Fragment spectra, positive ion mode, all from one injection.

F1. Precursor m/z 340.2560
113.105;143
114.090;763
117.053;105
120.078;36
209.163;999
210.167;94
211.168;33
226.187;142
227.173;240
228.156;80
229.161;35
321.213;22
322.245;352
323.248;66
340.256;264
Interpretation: Ion C18H34N3O3+, likely [M+H]+ of C18H33N3O3; structure open. Likely class: Lactams. RT 5.6 min. Collision energy 25.
Peak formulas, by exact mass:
113.105 C6H13N2+
114.090 C6H12NO+
117.053 C5H9O3+
209.163 C12H21N2O+
227.173 C12H23N2O2+
228.156 C12H22NO3+
322.245 C18H32N3O2+ (loss of H2O)
340.256 C18H34N3O3+ precursor
Possible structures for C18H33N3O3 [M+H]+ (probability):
O=C1CCCCCNC(=O)CCCCCNC(=O)CCCCCN1 56%
not listed 44%

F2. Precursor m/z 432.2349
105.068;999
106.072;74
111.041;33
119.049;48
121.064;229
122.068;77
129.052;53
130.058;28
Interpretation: Ion C24H34NO6+, likely [M+NH4]+ of C24H30O6; structure open. RT 5.5 min. Collision energy 32.
Peak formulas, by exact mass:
105.068 C8H9+
121.064 C8H9O+
129.052 C6H9O3+

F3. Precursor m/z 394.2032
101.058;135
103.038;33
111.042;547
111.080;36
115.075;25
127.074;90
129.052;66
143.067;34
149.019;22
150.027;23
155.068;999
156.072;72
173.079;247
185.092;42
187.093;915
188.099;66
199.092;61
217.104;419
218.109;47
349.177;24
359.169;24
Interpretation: Ion C17H32NO9+, likely [M+NH4]+ of C17H28O9; structure open. Likely class: Carboxylic acids and derivatives. RT 5.4 min. Collision energy 29.
Peak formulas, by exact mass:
101.058 C5H9O2+
111.042 C6H7O2+
127.074 C7H11O2+
129.052 C6H9O3+
155.068 C8H11O3+
173.079 C8H13O4+
187.093 C9H15O4+
217.104 C10H17O5+
Possible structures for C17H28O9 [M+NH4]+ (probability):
COC(=O)CCCCC(=O)OCCOCCOC(=O)CCCCC(=O)O (in silico) 14%
not listed 86%

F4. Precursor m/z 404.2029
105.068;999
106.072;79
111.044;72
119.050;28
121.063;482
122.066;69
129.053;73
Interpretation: Ion C22H30NO6+, likely [M+NH4]+ of C22H26O6; structure open. RT 5.5 min. Collision energy 30.
Peak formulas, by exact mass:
105.068 C8H9+
111.044 C6H7O2+
121.063 C8H9O+
129.053 C6H9O3+
Possible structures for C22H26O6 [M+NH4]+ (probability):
Cc1ccc(C2OC3COC(c4ccc(C)cc4)OC3C(C(O)CO)O2)cc1 47%
Cc1ccc(C2OCC(C(O)C(O)C3COC(c4ccc(C)cc4)O3)O2)cc1 9%
Cc1ccccc1C1OC2COC(c3ccccc3C)OC2C(C(O)CO)O1 4%
Cc1ccc(C2OCC(C3OC(c4ccc(C)cc4)OC3C(O)CO)O2)cc1 3%
not listed 37%

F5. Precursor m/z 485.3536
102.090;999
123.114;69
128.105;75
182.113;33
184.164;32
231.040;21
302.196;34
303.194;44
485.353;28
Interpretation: Ion C26H49N2O6+, likely [M+H]+ of C26H48N2O6; structure open. Likely class: Piperidines. RT 5.6 min. Collision energy 36.
Peak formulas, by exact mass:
102.090 C5H12NO+
128.105 C7H14NO+
485.353 C26H49N2O6+ precursor
Possible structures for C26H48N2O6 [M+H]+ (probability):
CC1(C)CC(OC(=O)CCC(=O)OC2CC(C)(C)N(CCO)C(C)(C)C2)CC(C)(C)N1CCO 59%
CCON1C(C)(C)CC(OC(=O)CCC(=O)OC2CC(C)(C)N(OCC)C(C)(C)C2)CC1(C)C 4%
not listed 37%

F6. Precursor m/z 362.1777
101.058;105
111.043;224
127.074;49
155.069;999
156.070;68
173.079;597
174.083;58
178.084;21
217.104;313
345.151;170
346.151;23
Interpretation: Ion formula C16H28NO8+; adduct and structure open. Likely class: Carboxylic acids and derivatives. RT 5.4 min. Collision energy 27.
Peak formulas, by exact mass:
101.058 C5H9O2+
111.043 C6H7O2+
127.074 C7H11O2+
155.069 C8H11O3+
173.079 C8H13O4+
217.104 C10H17O5+
345.151 C16H25O8+ (loss of NH3)

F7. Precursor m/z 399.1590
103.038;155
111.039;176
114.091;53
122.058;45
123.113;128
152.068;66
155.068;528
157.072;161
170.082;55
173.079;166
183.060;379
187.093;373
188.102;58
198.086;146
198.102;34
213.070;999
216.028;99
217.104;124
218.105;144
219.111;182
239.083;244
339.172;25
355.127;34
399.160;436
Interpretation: Ion C17H28NaO9+, likely [M+Na]+ of C17H28O9; structure open. Likely class: Carboxylic acids and derivatives. Another ion of the same compound would help confirm this. RT 5.4 min. Collision energy 29.
Peak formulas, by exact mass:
103.038 C4H7O3+
155.068 C8H11O3+
173.079 C8H13O4+
183.060 C7H12NaO4+
187.093 C9H15O4+
198.086 C10H14O4+•
213.070 C8H14NaO5+
217.104 C10H17O5+
399.160 C17H28NaO9+ precursor

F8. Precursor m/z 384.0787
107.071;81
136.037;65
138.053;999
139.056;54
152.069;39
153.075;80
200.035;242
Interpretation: Neutral formula C16H15F2N3O4S ([M+H]+); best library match Pantoprazole, SMILES COc1ccnc(CS(=O)c2nc3ccc(OC(F)F)cc3[nH]2)c1OC. Compound class: Organoheterocyclic compounds / Benzimidazoles. RT 5.4 min. Collision energy 28.
Peak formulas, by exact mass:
138.053 C7H8NO2+ (*c1nccc(OC)c1OC)
152.069 C8H10NO2+ (*Cc1nccc(OC)c1OC)

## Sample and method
Sample origin: Homo sapiens
MS platform: Agilent 6550 QTOF
Sample: material: follicular fluid; method: RPLC positive mode; sample source: Follicular fluid; fertility status: Control
Title: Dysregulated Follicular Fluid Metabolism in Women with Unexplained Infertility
